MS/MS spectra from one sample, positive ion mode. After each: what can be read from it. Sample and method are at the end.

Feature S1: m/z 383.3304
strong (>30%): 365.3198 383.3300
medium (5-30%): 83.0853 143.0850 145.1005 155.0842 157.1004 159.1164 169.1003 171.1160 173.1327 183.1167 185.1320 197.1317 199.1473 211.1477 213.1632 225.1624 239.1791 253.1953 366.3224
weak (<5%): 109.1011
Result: Composition C27H43O+; not identified further. Class: Steroids and steroid derivatives. Confidence 1.00. tR 13.4 min.
Candidates, with the chance of each: CC(C)CCCC(C)C1CC=C2C3=C(CCC21C)C1(C)CCC(O)CC1=CC3 as [M+H]+, p=8% | CC(C)CCCC(C)C1CCC2C3C(O)C=C4CC(O)CCC4(C)C3CC(O)C12C as [M+H-2H2O]+, p=6% | none of these, p=86%
Peak formulas, by exact mass: 383.3300 = C27H43O+ precursor | 365.3198 = C27H41+ (loss of H2O) | 253.1953 = C19H25+ (loss of C8H18O) | 239.1791 = C18H23+ (loss of C9H20O) | 225.1624 = C17H21+ (loss of C10H22O) | 213.1632 = C16H21+ (loss of C11H22O) | 211.1477 = C16H19+ (loss of C11H24O) | 199.1473 = C15H19+ (loss of C12H24O) | 197.1317 = C15H17+ (loss of C12H26O) | 185.1320 = C14H17+ (loss of C13H26O) | 183.1167 = C14H15+ | 173.1327 = C13H17+ | 171.1160 = C13H15+ | 169.1003 = C13H13+ | 159.1164 = C12H15+ | 157.1004 = C12H13+ | 155.0842 = C12H11+ | 145.1005 = C11H13+ | 143.0850 = C11H11+ | 109.1011 = C8H13+ | 83.0853 = C6H11+

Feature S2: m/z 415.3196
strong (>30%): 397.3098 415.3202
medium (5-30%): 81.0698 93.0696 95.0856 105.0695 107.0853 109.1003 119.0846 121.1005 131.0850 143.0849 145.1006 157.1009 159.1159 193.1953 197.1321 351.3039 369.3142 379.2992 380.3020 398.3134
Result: Composition C27H43O3+; not identified further. Confidence 0.99. tR 13.4 min.
Peak formulas, by exact mass: 415.3202 = C27H43O3+ precursor | 397.3098 = C27H41O2+ (loss of H2O) | 379.2992 = C27H39O+ (loss of 2 H2O) | 369.3142 = C26H41O+ (loss of CH2O2) | 351.3039 = C26H39+ (loss of CH2O2 + H2O) | 197.1321 = C15H17+ | 193.1953 = C14H25+ | 159.1159 = C12H15+ | 157.1009 = C12H13+ | 145.1006 = C11H13+ | 143.0849 = C11H11+ | 131.0850 = C10H11+ | 121.1005 = C9H13+ | 119.0846 = C9H11+ | 109.1003 = C8H13+ | 107.0853 = C8H11+ | 105.0695 = C8H9+ | 95.0856 = C7H11+ | 93.0696 = C7H9+ | 81.0698 = C6H9+

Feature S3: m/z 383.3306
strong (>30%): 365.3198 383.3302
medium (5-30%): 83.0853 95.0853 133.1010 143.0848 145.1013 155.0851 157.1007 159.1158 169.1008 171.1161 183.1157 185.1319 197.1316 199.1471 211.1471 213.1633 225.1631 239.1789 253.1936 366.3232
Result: Composition C27H43O+; not identified further. Class: Steroids and steroid derivatives. Confidence 1.00. tR 13.4 min.
Candidates, with the chance of each: CC(C)CCCC(C)C1CC=C2C3=C(CCC21C)C1(C)CCC(O)CC1=CC3 as [M+H]+, p=8% | CC(C)CCCC(C)C1CCC2C3C(O)C=C4CC(O)CCC4(C)C3CC(O)C12C as [M+H-2H2O]+, p=6% | none of these, p=86%
Peak formulas, by exact mass: 383.3302 = C27H43O+ precursor | 365.3198 = C27H41+ (loss of H2O) | 253.1936 = C19H25+ (loss of C8H18O) | 239.1789 = C18H23+ (loss of C9H20O) | 225.1631 = C17H21+ (loss of C10H22O) | 213.1633 = C16H21+ (loss of C11H22O) | 211.1471 = C16H19+ (loss of C11H24O) | 199.1471 = C15H19+ (loss of C12H24O) | 197.1316 = C15H17+ (loss of C12H26O) | 185.1319 = C14H17+ (loss of C13H26O) | 183.1157 = C14H15+ | 171.1161 = C13H15+ | 169.1008 = C13H13+ | 159.1158 = C12H15+ | 157.1007 = C12H13+ | 155.0851 = C12H11+ | 145.1013 = C11H13+ | 143.0848 = C11H11+ | 133.1010 = C10H13+ | 95.0853 = C7H11+ | 83.0853 = C6H11+

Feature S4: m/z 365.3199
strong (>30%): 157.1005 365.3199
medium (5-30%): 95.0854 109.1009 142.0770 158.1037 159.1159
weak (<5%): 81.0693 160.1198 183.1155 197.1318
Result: Best ion formula, uncertain: C27H41+. Confidence 0.82. tR 13.4 min.
Peak formulas, by exact mass: 365.3199 = C27H41+ precursor | 197.1318 = C15H17+ (loss of C12H24) | 183.1155 = C14H15+ (loss of C13H26) | 159.1159 = C12H15+ | 157.1005 = C12H13+ | 142.0770 = C11H10+• | 109.1009 = C8H13+ | 95.0854 = C7H11+ | 81.0693 = C6H9+

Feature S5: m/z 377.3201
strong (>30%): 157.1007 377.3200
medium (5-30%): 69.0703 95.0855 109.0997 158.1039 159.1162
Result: Composition C28H41+; not identified further. Confidence 0.92. tR 13.4 min.
Peak formulas, by exact mass: 377.3200 = C28H41+ precursor | 159.1162 = C12H15+ | 157.1007 = C12H13+ | 95.0855 = C7H11+ | 69.0703 = C5H9+

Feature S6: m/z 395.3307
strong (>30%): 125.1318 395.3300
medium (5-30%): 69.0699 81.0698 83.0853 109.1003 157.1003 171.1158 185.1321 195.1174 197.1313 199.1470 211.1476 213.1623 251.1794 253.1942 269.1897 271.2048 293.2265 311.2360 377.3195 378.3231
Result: Composition C28H43O+; not identified further. Class: Steroids and steroid derivatives. Confidence 1.00. tR 13.5 min.
Candidates, with the chance of each: CC(C)C(C)C=CC(C)C1CC=C2C3=C(CCC21C)C1(C)CCC(O)CC1=CC3 as [M+H]+, p=13% | Cerevisterol, CC(C)C(C)C=CC(C)C1CCC2C3=CC(O)C4(O)CC(O)CCC4(C)C3CCC21C as [M+H-2H2O]+, p=5% | Ergosta-4,6,8,22E-tetraen-11beta-OL, CC(C)C(C)C=CC(C)C1CCC2C3=C(C(O)CC21C)C1(C)CCCC=C1C=C3 as [M+H]+, p=4% | 5,6-Epoxyergosterol, CC(C)C(C)C=CC(C)C1CCC2C3=CC4OC45CC(O)CCC5(C)C3CCC21C as [M+H-H2O]+, p=3% | none of these, p=75%
Peak formulas, by exact mass: 395.3300 = C28H43O+ precursor | 377.3195 = C28H41+ (loss of H2O) | 311.2360 = C22H31O+ (loss of C6H12) | 293.2265 = C22H29+ (loss of C6H14O) | 271.2048 = C19H27O+ (loss of C9H16) | 269.1897 = C19H25O+ (loss of C9H18) | 253.1942 = C19H25+ (loss of C9H18O) | 251.1794 = C19H23+ (loss of C9H20O) | 213.1623 = C16H21+ (loss of C12H22O) | 211.1476 = C16H19+ (loss of C12H24O) | 199.1470 = C15H19+ (loss of C13H24O) | 197.1313 = C15H17+ (loss of C13H26O) | 185.1321 = C14H17+ | 171.1158 = C13H15+ | 157.1003 = C12H13+ | 125.1318 = C9H17+ | 109.1003 = C8H13+ | 83.0853 = C6H11+ | 81.0698 = C6H9+ | 69.0699 = C5H9+

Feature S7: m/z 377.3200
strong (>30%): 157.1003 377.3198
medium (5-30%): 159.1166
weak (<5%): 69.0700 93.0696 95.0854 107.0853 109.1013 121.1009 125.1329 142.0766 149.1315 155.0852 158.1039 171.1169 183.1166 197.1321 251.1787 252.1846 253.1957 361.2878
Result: Composition C28H41+; not identified further. Confidence 0.92. tR 13.5 min.
Peak formulas, by exact mass: 377.3198 = C28H41+ precursor | 361.2878 = C27H37+ (loss of CH4) | 253.1957 = C19H25+ (loss of C9H16) | 251.1787 = C19H23+ (loss of C9H18) | 197.1321 = C15H17+ (loss of C13H24) | 183.1166 = C14H15+ (loss of C14H26) | 171.1169 = C13H15+ | 159.1166 = C12H15+ | 157.1003 = C12H13+ | 155.0852 = C12H11+ | 149.1315 = C11H17+ | 125.1329 = C9H17+ | 121.1009 = C9H13+ | 109.1013 = C8H13+ | 107.0853 = C8H11+ | 95.0854 = C7H11+ | 93.0696 = C7H9+ | 69.0700 = C5H9+

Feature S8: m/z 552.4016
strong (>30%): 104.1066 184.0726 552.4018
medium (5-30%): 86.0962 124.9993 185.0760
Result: lysophosphatidylcholine; LPC 20:0; C28H58NO7P; [M+H]+. tR 13.5 min.
Peak formulas, by exact mass: 552.4018 = C28H59NO7P+ precursor | 124.9993 = C2H6O4P+ | 104.1066 = C5H14NO+ | 86.0962 = C5H12N+

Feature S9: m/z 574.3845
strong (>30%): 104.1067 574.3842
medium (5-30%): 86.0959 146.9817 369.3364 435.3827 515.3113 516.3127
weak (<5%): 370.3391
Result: C28H58NNaO7P+; most likely C28H58NO7P as [M+Na]+. No structure assigned. Class: Glycerophospholipids. Confidence 0.97. tR 13.5 min.
Peak formulas, by exact mass: 574.3842 = C28H58NNaO7P+ precursor | 515.3113 = C25H49NaO7P+ (loss of C3H9N) | 369.3364 = C23H45O3+ | 146.9817 = C2H5NaO4P+ | 104.1067 = C5H14NO+ | 86.0959 = C5H12N+

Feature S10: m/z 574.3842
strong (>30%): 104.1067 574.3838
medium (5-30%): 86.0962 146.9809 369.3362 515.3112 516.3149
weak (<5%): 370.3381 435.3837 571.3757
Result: C28H58NNaO7P+; most likely C28H58NO7P as [M+Na]+. No structure assigned. Class: Glycerophospholipids. Confidence 0.98. tR 13.5 min.
Peak formulas, by exact mass: 574.3838 = C28H58NNaO7P+ precursor | 515.3112 = C25H49NaO7P+ (loss of C3H9N) | 369.3362 = C23H45O3+ | 146.9809 = C2H5NaO4P+ | 104.1067 = C5H14NO+ | 86.0962 = C5H12N+

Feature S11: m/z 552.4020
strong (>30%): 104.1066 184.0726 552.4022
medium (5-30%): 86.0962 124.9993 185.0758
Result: LPC 20:0, C28H58NO7P, [M+H]+; lysophosphatidylcholine by its class-specific fragments. tR 13.6 min.
Peak formulas, by exact mass: 552.4022 = C28H59NO7P+ precursor | 124.9993 = C2H6O4P+ | 104.1066 = C5H14NO+ | 86.0962 = C5H12N+

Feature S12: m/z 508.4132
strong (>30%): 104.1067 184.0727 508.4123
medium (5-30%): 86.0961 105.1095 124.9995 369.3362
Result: C27H59NO5P+; most likely C27H58NO5P as [M+H]+. No structure assigned. Confidence 0.95. tR 13.6 min.
Candidates for C27H59NO5P [M+H]+, with the chance of each: CCCCCCCCCCCCCCCCCCCC(CO[P+]([O-])(O)OCC[N+](C)(C)C)OC, p=12% | CCCCCCCCCCCCCCCCCCCCC(O)COP(=O)(O)OCC[N+](C)(C)C, p=5% | none of these, p=83%
Peak formulas, by exact mass: 508.4123 = C27H59NO5P+ precursor | 124.9995 = C2H6O4P+ | 104.1067 = C5H14NO+ | 86.0961 = C5H12N+

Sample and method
Source: Dictyonella (sponge)
Sample: setting: Solomon Islands; method: C18 reversed phase, positive ESI, Bruker ImpactII Qq-TOF; extract: dichloromethane-methanol (1:1); material: frozen sponge tissue
Title: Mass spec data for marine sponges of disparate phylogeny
Keywords: Marine sponge, Natural products
